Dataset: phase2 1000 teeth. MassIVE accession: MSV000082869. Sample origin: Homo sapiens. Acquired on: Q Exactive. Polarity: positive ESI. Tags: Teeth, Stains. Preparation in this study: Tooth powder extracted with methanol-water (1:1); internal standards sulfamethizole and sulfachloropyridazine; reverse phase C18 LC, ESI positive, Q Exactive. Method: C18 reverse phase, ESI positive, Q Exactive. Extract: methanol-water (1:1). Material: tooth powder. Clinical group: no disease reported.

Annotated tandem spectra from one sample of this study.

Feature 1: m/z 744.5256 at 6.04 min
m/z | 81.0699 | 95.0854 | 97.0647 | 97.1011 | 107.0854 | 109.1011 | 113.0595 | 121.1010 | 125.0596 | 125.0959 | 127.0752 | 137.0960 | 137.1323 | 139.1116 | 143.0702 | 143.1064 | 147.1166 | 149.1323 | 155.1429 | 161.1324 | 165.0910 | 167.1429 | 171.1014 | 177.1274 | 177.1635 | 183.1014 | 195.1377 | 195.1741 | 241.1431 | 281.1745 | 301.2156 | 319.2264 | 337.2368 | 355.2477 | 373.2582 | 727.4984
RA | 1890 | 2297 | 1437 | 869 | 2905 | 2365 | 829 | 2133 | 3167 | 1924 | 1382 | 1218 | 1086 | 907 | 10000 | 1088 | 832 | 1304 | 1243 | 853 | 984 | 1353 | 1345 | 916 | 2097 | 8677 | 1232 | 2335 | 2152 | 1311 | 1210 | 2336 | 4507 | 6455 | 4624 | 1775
assignment | C6H9+ | C7H11+ | C6H9O+ | C7H13+ | C8H11+ | C8H13+ | C6H9O2+ | C9H13+ | C7H9O2+ | C8H13O+ | C7H11O2+ | C9H13O+ | C10H17+ | C9H15O+ | C7H11O3+ | C8H15O2+ | C11H15+ | C11H17+ | C10H19O+ | C12H17+ | C10H13O2+ | C11H19O+ | C9H15O3+ | C12H17O+ | C13H21+ | C10H15O3+ | C12H19O2+ | C13H23O+ | C13H21O4+ | C16H25O4+ | C20H29O2+ | C20H31O3+ | C20H33O4+ | C20H35O5+ | C20H37O6+ | C40H71O11+
Result: The ion is C40H74NO11+.

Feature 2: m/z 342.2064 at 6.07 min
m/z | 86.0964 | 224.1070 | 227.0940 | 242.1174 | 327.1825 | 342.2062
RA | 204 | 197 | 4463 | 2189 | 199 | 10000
assignment | C5H12N+ | C15H14NO+ | C14H13NO2+• | C15H16NO2+ | - | precursor
Result: Best ion formula, uncertain: C21H28NO3+.

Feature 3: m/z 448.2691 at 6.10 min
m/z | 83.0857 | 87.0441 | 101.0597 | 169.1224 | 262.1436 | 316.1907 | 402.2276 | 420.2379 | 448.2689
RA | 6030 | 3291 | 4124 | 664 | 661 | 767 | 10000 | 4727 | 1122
assignment | C6H11+ | C4H7O2+ | C5H9O2+ | C10H17O2+ | C15H20NO3+ | C19H26NO3+ | C23H32NO5+ | C23H34NO6+ | precursor
Result: The ion is C25H38NO6+.
